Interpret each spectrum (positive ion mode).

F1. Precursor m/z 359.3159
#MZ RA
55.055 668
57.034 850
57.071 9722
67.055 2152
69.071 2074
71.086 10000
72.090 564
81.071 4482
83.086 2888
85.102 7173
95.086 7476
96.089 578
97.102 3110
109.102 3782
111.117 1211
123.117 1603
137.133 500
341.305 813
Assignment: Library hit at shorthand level: MG 18:0 | C21H42O4 | [M+H]+. (monoacylglycerol). Eluted at 17.8 min.
Peaks: 55.055 C4H7+ | 57.034 C3H5O+ | 57.071 C4H9+ | 67.055 C5H7+ | 69.071 C5H9+ | 71.086 C5H11+ | 81.071 C6H9+ | 83.086 C6H11+ | 85.102 C6H13+ | 95.086 C7H11+ | 97.102 C7H13+ | 109.102 C8H13+ | 111.117 C8H15+ | 123.117 C9H15+ | 137.133 C10H17+ | 341.305 C21H41O3+ (loss of H2O)

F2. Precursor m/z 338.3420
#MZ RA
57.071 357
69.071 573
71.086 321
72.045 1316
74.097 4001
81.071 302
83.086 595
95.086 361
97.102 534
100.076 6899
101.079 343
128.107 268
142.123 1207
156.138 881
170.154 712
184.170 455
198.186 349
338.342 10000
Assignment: Composition C22H44NO+; not identified further. Class: Fatty Acyls. Estimated probability 0.98. Eluted at 17.8 min.
Peaks: 57.071 C4H9+ | 69.071 C5H9+ | 71.086 C5H11+ | 72.045 C3H6NO+ | 74.097 C4H12N+ | 81.071 C6H9+ | 83.086 C6H11+ | 95.086 C7H11+ | 97.102 C7H13+ | 100.076 C5H10NO+ | 142.123 C8H16NO+ | 156.138 C9H18NO+ | 170.154 C10H20NO+ | 184.170 C11H22NO+ | 198.186 C12H24NO+ | 338.342 precursor

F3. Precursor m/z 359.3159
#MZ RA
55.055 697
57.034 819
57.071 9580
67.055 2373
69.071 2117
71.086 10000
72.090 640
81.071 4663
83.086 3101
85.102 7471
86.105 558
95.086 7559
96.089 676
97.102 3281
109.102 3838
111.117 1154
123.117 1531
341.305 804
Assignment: MG 18:0, C21H42O4, [M+H]+ (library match). Compound class: monoacylglycerol. Eluted at 17.7 min.
Peaks: 55.055 C4H7+ | 57.034 C3H5O+ | 57.071 C4H9+ | 67.055 C5H7+ | 69.071 C5H9+ | 71.086 C5H11+ | 81.071 C6H9+ | 83.086 C6H11+ | 85.102 C6H13+ | 95.086 C7H11+ | 97.102 C7H13+ | 109.102 C8H13+ | 111.117 C8H15+ | 123.117 C9H15+ | 341.305 C21H41O3+ (loss of H2O)

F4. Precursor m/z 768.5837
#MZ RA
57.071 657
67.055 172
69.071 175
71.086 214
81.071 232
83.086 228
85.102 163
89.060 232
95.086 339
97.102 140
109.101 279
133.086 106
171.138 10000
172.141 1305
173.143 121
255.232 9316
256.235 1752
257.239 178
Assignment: Likely formula C40H78O12 ([M+NH4]+, ion C40H82NO12+). Estimated probability 0.95. Eluted at 18.6 min.
Structure candidates for C40H78O12 [M+NH4]+, most likely first: CCCCCCCCCCCCCC(=O)OCCOCCOCCOCCOCCOCCOCCOCCOCCOC(=O)CCCCCCC (in silico), p=0.22 | other, p=0.78
Peaks: 57.071 C4H9+ | 171.138 C10H19O2+ | 255.232 C16H31O2+

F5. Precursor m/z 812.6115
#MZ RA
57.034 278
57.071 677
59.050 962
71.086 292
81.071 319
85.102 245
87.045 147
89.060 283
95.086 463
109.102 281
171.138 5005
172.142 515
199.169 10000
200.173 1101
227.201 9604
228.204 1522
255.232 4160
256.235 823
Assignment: Likely formula C42H82O13 ([M+NH4]+, ion C42H86NO13+). Estimated probability 0.98. Eluted at 17.9 min.
Structure candidates for C42H82O13 [M+NH4]+, most likely first: CCCCCCCCCCCC(=O)OCCOCCOCCOCCOCCOCCOCCOCCOCCOCCOC(=O)CCCCCCCCC, p=0.32 | CCCCCCCCCCCCCC(=O)OCCOCCOCCOCCOCCOCCOCCOCCOCCOCCOC(=O)CCCCCCC (in silico), p=0.09 | other, p=0.59
Peaks: 57.071 C4H9+ | 59.050 C3H7O+ | 95.086 C7H11+ | 171.138 C10H19O2+ | 199.169 C12H23O2+ | 227.201 C14H27O2+ | 255.232 C16H31O2+

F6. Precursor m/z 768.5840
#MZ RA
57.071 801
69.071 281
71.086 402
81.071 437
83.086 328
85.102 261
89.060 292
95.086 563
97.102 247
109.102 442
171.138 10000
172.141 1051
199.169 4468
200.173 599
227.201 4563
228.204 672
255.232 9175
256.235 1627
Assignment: Likely formula C40H78O12 ([M+NH4]+, ion C40H82NO12+). Class: Glycerolipids. Estimated probability 0.98. Eluted at 18.4 min.
Structure candidates for C40H78O12 [M+NH4]+, most likely first: CCCCCCCCCCCC(=O)OCCOCCOCCOCCOCCOCCOCCOCCOCCOC(=O)CCCCCCCCC, p=0.44 | CCCCCCCCCCCCCC(=O)OCCOCCOCCOCCOCCOCCOCCOCCOCCOC(=O)CCCCCCC (in silico), p=0.08 | other, p=0.48
Peaks: 57.071 C4H9+ | 71.086 C5H11+ | 81.071 C6H9+ | 95.086 C7H11+ | 109.102 C8H13+ | 171.138 C10H19O2+ | 199.169 C12H23O2+ | 227.201 C14H27O2+ | 255.232 C16H31O2+

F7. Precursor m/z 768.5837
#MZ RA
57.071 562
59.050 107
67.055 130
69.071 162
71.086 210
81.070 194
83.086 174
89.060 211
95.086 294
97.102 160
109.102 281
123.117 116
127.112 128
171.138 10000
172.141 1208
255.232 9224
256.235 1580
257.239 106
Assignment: Likely formula C40H78O12 ([M+NH4]+, ion C40H82NO12+). Estimated probability 0.95. Eluted at 18.7 min.
Structure candidates for C40H78O12 [M+NH4]+, most likely first: CCCCCCCCCCCCCC(=O)OCCOCCOCCOCCOCCOCCOCCOCCOCCOC(=O)CCCCCCC (in silico), p=0.22 | other, p=0.78
Peaks: 57.071 C4H9+ | 171.138 C10H19O2+ | 255.232 C16H31O2+

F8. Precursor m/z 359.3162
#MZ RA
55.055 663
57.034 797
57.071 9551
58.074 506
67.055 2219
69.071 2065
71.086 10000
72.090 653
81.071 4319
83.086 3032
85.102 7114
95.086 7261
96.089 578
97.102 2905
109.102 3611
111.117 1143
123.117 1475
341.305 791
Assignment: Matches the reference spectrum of MG 18:0: C21H42O4, ion [M+H]+. Branching and the place of the chain on the backbone are not determined. Compound class: monoacylglycerol. Eluted at 17.6 min.
Peaks: 55.055 C4H7+ | 57.034 C3H5O+ | 57.071 C4H9+ | 67.055 C5H7+ | 69.071 C5H9+ | 71.086 C5H11+ | 81.071 C6H9+ | 83.086 C6H11+ | 85.102 C6H13+ | 95.086 C7H11+ | 97.102 C7H13+ | 109.102 C8H13+ | 111.117 C8H15+ | 123.117 C9H15+ | 341.305 C21H41O3+ (loss of H2O)

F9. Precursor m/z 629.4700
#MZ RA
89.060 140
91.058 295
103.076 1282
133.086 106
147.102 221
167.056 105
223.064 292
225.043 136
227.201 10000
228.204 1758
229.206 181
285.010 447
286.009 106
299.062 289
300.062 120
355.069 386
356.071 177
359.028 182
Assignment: No annotation. Eluted at 17.9 min.

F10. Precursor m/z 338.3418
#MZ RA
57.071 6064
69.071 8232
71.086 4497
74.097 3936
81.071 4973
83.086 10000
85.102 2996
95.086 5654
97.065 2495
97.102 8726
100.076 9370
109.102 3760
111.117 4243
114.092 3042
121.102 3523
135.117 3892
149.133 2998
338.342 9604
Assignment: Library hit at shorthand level: FA 22:1 amide | C22H43NO | [M+H]+. (fatty acid amide). Eluted at 18.7 min.
Peaks: 57.071 C4H9+ | 69.071 C5H9+ | 71.086 C5H11+ | 81.071 C6H9+ | 83.086 C6H11+ | 85.102 C6H13+ | 95.086 C7H11+ | 97.065 C6H9O+ | 97.102 C7H13+ | 100.076 C5H10NO+ | 109.102 C8H13+ | 111.117 C8H15+ | 114.092 C6H12NO+ | 121.102 C9H13+ | 135.117 C10H15+ | 149.133 C11H17+ | 338.342 precursor

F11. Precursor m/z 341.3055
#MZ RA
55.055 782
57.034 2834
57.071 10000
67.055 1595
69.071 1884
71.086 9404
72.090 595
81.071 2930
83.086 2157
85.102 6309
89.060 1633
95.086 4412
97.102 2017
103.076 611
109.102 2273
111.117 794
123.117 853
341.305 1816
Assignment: Composition C21H41O3+; not identified further. Class: Glycerolipids. Estimated probability 1.00. Eluted at 17.6 min.
Peaks: 55.055 C4H7+ | 57.034 C3H5O+ | 57.071 C4H9+ | 67.055 C5H7+ | 69.071 C5H9+ | 71.086 C5H11+ | 81.071 C6H9+ | 83.086 C6H11+ | 85.102 C6H13+ | 95.086 C7H11+ | 97.102 C7H13+ | 103.076 C5H11O2+ | 109.102 C8H13+ | 111.117 C8H15+ | 123.117 C9H15+ | 341.305 precursor

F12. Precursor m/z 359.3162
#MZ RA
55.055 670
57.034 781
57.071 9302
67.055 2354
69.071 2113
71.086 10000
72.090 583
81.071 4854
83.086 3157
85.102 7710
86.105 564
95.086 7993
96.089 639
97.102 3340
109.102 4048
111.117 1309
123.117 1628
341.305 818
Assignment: MG 18:0, C21H42O4, [M+H]+ (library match). Belongs to monoacylglycerol. Eluted at 17.7 min.
Peaks: 55.055 C4H7+ | 57.034 C3H5O+ | 57.071 C4H9+ | 67.055 C5H7+ | 69.071 C5H9+ | 71.086 C5H11+ | 81.071 C6H9+ | 83.086 C6H11+ | 85.102 C6H13+ | 95.086 C7H11+ | 97.102 C7H13+ | 109.102 C8H13+ | 111.117 C8H15+ | 123.117 C9H15+ | 341.305 C21H41O3+ (loss of H2O)

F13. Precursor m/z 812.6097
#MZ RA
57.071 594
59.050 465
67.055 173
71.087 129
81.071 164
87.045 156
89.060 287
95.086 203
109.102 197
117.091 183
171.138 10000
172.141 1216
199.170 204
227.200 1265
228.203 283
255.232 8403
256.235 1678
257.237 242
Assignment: Likely formula C42H82O13 ([M+NH4]+, ion C42H86NO13+). Estimated probability 0.94. Eluted at 18.1 min.
Structure candidates for C42H82O13 [M+NH4]+, most likely first: CCCCCCCCCCCC(=O)OCCOCCOCCOCCOCCOCCOCCOCCOCCOCCOC(=O)CCCCCCCCC, p=0.32 | CCCCCCCCCCCCCC(=O)OCCOCCOCCOCCOCCOCCOCCOCCOCCOCCOC(=O)CCCCCCC (in silico), p=0.09 | other, p=0.59
Peaks: 57.071 C4H9+ | 59.050 C3H7O+ | 171.138 C10H19O2+ | 227.200 C14H27O2+ | 255.232 C16H31O2+

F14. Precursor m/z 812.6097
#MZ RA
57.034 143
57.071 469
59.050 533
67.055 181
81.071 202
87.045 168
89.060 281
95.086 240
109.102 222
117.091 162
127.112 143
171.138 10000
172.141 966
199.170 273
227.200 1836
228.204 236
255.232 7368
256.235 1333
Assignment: Likely formula C42H82O13 ([M+NH4]+, ion C42H86NO13+). Estimated probability 0.94. Eluted at 18.0 min.
Structure candidates for C42H82O13 [M+NH4]+, most likely first: CCCCCCCCCCCC(=O)OCCOCCOCCOCCOCCOCCOCCOCCOCCOCCOC(=O)CCCCCCCCC, p=0.32 | CCCCCCCCCCCCCC(=O)OCCOCCOCCOCCOCCOCCOCCOCCOCCOCCOC(=O)CCCCCCC (in silico), p=0.09 | other, p=0.59
Peaks: 57.071 C4H9+ | 59.050 C3H7O+ | 171.138 C10H19O2+ | 227.200 C14H27O2+ | 255.232 C16H31O2+

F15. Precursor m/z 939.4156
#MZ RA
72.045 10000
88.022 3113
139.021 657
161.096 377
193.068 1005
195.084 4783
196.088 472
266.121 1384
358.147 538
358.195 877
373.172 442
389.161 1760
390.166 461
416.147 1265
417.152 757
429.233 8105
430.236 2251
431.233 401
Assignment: Unassigned. Eluted at 17.8 min.

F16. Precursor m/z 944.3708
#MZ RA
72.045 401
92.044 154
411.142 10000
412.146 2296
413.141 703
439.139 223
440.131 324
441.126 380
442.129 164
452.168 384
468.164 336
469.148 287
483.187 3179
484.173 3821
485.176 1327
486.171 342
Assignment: Unassigned. Eluted at 17.7 min.

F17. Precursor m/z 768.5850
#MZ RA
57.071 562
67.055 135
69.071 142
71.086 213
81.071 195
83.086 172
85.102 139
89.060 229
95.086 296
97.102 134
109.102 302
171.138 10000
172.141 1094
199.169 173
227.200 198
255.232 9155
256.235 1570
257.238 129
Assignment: Likely formula C40H78O12 ([M+NH4]+, ion C40H82NO12+). Estimated probability 0.96. Eluted at 18.5 min.
Structure candidates for C40H78O12 [M+NH4]+, most likely first: CCCCCCCCCCCCCC(=O)OCCOCCOCCOCCOCCOCCOCCOCCOCCOC(=O)CCCCCCC (in silico), p=0.22 | other, p=0.78
Peaks: 57.071 C4H9+ | 171.138 C10H19O2+ | 255.232 C16H31O2+

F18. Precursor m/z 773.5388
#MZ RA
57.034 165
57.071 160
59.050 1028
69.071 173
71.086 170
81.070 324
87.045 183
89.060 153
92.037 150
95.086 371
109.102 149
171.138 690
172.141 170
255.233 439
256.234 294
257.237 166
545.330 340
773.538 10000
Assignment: Likely formula C40H78O12 ([M+Na]+, ion C40H78NaO12+). This ion alone may not settle the call. Estimated probability 0.90. Eluted at 18.6 min.
Peaks: 57.034 C3H5O+ | 57.071 C4H9+ | 59.050 C3H7O+ | 69.071 C5H9+ | 71.086 C5H11+ | 81.070 C6H9+ | 87.045 C4H7O2+ | 89.060 C4H9O2+ | 95.086 C7H11+ | 109.102 C8H13+ | 171.138 C10H19O2+ | 255.233 C16H31O2+ | 545.330 C26H50NaO10+ | 773.538 precursor

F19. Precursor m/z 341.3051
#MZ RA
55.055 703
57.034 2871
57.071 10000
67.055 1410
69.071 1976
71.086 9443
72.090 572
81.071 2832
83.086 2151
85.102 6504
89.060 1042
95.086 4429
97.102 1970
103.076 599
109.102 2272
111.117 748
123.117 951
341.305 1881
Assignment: Lipid MG 18:0 (C21H42O4, [M+H-H2O]+); chains and positions are not fixed. Estimated probability 0.92. Eluted at 17.7 min.
Peaks: 55.055 C4H7+ | 57.034 C3H5O+ | 57.071 C4H9+ | 67.055 C5H7+ | 69.071 C5H9+ | 71.086 C5H11+ | 81.071 C6H9+ | 83.086 C6H11+ | 85.102 C6H13+ | 95.086 C7H11+ | 97.102 C7H13+ | 103.076 C5H11O2+ | 109.102 C8H13+ | 111.117 C8H15+ | 123.117 C9H15+ | 341.305 precursor

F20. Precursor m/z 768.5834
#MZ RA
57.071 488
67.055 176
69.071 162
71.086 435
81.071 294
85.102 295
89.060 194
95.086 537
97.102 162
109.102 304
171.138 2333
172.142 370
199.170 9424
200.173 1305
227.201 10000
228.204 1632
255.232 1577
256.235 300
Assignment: Likely formula C40H78O12 ([M+NH4]+, ion C40H82NO12+). Class: Glycerolipids. Estimated probability 0.99. Eluted at 18.4 min.
Structure candidates for C40H78O12 [M+NH4]+, most likely first: CCCCCCCCCCCC(=O)OCCOCCOCCOCCOCCOCCOCCOCCOCCOC(=O)CCCCCCCCC, p=0.44 | CCCCCCCCCCCCCC(=O)OCCOCCOCCOCCOCCOCCOCCOCCOCCOC(=O)CCCCCCC (in silico), p=0.08 | other, p=0.48
Peaks: 57.071 C4H9+ | 71.086 C5H11+ | 95.086 C7H11+ | 171.138 C10H19O2+ | 199.170 C12H23O2+ | 227.201 C14H27O2+ | 255.232 C16H31O2+

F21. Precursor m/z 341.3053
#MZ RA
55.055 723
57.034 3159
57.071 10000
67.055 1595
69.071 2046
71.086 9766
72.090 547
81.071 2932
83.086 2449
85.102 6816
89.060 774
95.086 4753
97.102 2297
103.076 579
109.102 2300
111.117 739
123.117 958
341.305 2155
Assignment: Composition C21H41O3+; not identified further. Class: Glycerolipids. Estimated probability 1.00. Eluted at 17.7 min.
Peaks: 55.055 C4H7+ | 57.034 C3H5O+ | 57.071 C4H9+ | 67.055 C5H7+ | 69.071 C5H9+ | 71.086 C5H11+ | 81.071 C6H9+ | 83.086 C6H11+ | 85.102 C6H13+ | 95.086 C7H11+ | 97.102 C7H13+ | 103.076 C5H11O2+ | 109.102 C8H13+ | 111.117 C8H15+ | 123.117 C9H15+ | 341.305 precursor

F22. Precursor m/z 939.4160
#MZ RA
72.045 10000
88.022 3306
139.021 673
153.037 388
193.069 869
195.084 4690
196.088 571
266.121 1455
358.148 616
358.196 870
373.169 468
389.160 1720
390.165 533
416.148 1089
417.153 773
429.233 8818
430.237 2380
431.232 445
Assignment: Unknown. Eluted at 17.9 min.

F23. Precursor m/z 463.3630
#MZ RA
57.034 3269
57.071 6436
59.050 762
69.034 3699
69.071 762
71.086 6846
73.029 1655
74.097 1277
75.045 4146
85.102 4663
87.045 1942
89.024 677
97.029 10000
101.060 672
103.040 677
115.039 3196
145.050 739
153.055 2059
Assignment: Likely formula C25H50O7 ([M+H]+, ion C25H51O7+). Estimated probability 0.95. Eluted at 18.3 min.
Structure candidates for C25H50O7 [M+H]+, most likely first: sacrotride A, CCCCCCC(C)CCCCCCCCCOCC(O)COC1C(O)C(O)C(O)C1O, p=0.20 | CC(C)CCCCCCCCCCCCCCOCC(O)COC1C(O)C(O)C(O)C1O, p=0.09 | CCCCCCCCCCCCCCCCCOCC(O)COC1C(O)C(O)C(O)C1O (in silico), p=0.03 | other, p=0.68
Peaks: 57.034 C3H5O+ | 57.071 C4H9+ | 59.050 C3H7O+ | 69.034 C4H5O+ | 69.071 C5H9+ | 71.086 C5H11+ | 73.029 C3H5O2+ | 75.045 C3H7O2+ | 85.102 C6H13+ | 87.045 C4H7O2+ | 89.024 C3H5O3+ | 97.029 C5H5O2+ | 101.060 C5H9O2+ | 103.040 C4H7O3+ | 115.039 C5H7O3+ | 145.050 C6H9O4+ | 153.055 C8H9O3+

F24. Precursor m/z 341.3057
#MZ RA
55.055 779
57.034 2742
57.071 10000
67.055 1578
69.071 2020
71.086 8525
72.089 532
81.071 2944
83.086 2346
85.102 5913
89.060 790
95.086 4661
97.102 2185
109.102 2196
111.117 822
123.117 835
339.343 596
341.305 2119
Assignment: Composition C21H41O3+; not identified further. Class: Glycerolipids. Estimated probability 1.00. Eluted at 17.6 min.
Peaks: 55.055 C4H7+ | 57.034 C3H5O+ | 57.071 C4H9+ | 67.055 C5H7+ | 69.071 C5H9+ | 71.086 C5H11+ | 81.071 C6H9+ | 83.086 C6H11+ | 85.102 C6H13+ | 95.086 C7H11+ | 97.102 C7H13+ | 109.102 C8H13+ | 111.117 C8H15+ | 123.117 C9H15+ | 341.305 precursor

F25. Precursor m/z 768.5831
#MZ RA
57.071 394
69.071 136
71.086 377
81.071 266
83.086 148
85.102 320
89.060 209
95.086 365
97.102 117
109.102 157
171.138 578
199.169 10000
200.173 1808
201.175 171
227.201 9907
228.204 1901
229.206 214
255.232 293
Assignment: Likely formula C40H78O12 ([M+NH4]+, ion C40H82NO12+). Class: Glycerolipids. Estimated probability 0.97. Eluted at 18.3 min.
Structure candidates for C40H78O12 [M+NH4]+, most likely first: CCCCCCCCCCCC(=O)OCCOCCOCCOCCOCCOCCOCCOCCOCCOC(=O)CCCCCCCCC, p=0.44 | CCCCCCCCCCCCCC(=O)OCCOCCOCCOCCOCCOCCOCCOCCOCCOC(=O)CCCCCCC (in silico), p=0.08 | other, p=0.48
Peaks: 171.138 C10H19O2+ | 199.169 C12H23O2+ | 227.201 C14H27O2+

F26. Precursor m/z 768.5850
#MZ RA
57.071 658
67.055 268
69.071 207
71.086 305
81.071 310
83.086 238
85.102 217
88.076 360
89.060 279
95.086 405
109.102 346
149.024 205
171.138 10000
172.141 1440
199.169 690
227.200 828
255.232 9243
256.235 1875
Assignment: Likely formula C40H78O12 ([M+NH4]+, ion C40H82NO12+). Estimated probability 0.96. Eluted at 18.5 min.
Structure candidates for C40H78O12 [M+NH4]+, most likely first: CCCCCCCCCCCCCC(=O)OCCOCCOCCOCCOCCOCCOCCOCCOCCOC(=O)CCCCCCC (in silico), p=0.22 | other, p=0.78
Peaks: 57.071 C4H9+ | 95.086 C7H11+ | 171.138 C10H19O2+ | 199.169 C12H23O2+ | 255.232 C16H31O2+

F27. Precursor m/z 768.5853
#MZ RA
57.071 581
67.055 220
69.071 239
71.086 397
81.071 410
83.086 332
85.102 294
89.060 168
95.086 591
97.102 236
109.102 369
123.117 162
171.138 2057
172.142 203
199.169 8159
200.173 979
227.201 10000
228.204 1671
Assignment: Likely formula C40H78O12 ([M+NH4]+, ion C40H82NO12+). Class: Glycerolipids. Estimated probability 0.97. Eluted at 18.0 min.
Structure candidates for C40H78O12 [M+NH4]+, most likely first: CCCCCCCCCCCC(=O)OCCOCCOCCOCCOCCOCCOCCOCCOCCOC(=O)CCCCCCCCC, p=0.44 | CCCCCCCCCCCCCC(=O)OCCOCCOCCOCCOCCOCCOCCOCCOCCOC(=O)CCCCCCC (in silico), p=0.08 | other, p=0.48
Peaks: 57.071 C4H9+ | 81.071 C6H9+ | 95.086 C7H11+ | 171.138 C10H19O2+ | 199.169 C12H23O2+ | 227.201 C14H27O2+

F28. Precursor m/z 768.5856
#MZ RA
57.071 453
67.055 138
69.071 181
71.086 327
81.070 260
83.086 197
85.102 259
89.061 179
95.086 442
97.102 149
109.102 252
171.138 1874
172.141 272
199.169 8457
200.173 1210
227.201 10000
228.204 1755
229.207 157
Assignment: Likely formula C40H78O12 ([M+NH4]+, ion C40H82NO12+). Class: Glycerolipids. Estimated probability 0.97. Eluted at 18.0 min.
Structure candidates for C40H78O12 [M+NH4]+, most likely first: CCCCCCCCCCCC(=O)OCCOCCOCCOCCOCCOCCOCCOCCOCCOC(=O)CCCCCCCCC, p=0.44 | CCCCCCCCCCCCCC(=O)OCCOCCOCCOCCOCCOCCOCCOCCOCCOC(=O)CCCCCCC (in silico), p=0.08 | other, p=0.48
Peaks: 57.071 C4H9+ | 95.086 C7H11+ | 171.138 C10H19O2+ | 199.169 C12H23O2+ | 227.201 C14H27O2+

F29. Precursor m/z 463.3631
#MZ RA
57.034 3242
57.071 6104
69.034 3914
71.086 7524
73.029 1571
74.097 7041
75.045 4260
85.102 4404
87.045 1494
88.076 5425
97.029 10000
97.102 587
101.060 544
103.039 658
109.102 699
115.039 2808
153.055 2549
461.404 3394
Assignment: Likely formula C25H50O7 ([M+H]+, ion C25H51O7+). Estimated probability 0.91. Eluted at 18.4 min.
Structure candidates for C25H50O7 [M+H]+, most likely first: sacrotride A, CCCCCCC(C)CCCCCCCCCOCC(O)COC1C(O)C(O)C(O)C1O, p=0.20 | CC(C)CCCCCCCCCCCCCCOCC(O)COC1C(O)C(O)C(O)C1O, p=0.09 | CCCCCCCCCCCCCCCCCOCC(O)COC1C(O)C(O)C(O)C1O (in silico), p=0.03 | other, p=0.68
Peaks: 57.034 C3H5O+ | 57.071 C4H9+ | 69.034 C4H5O+ | 71.086 C5H11+ | 73.029 C3H5O2+ | 75.045 C3H7O2+ | 85.102 C6H13+ | 87.045 C4H7O2+ | 97.029 C5H5O2+ | 97.102 C7H13+ | 101.060 C5H9O2+ | 103.039 C4H7O3+ | 109.102 C8H13+ | 115.039 C5H7O3+ | 153.055 C8H9O3+

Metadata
Sample origin: Theonella swinhoei
MS platform: Q Exactive
Sample: material: whole sponge; strain: yellow chemotype
Project: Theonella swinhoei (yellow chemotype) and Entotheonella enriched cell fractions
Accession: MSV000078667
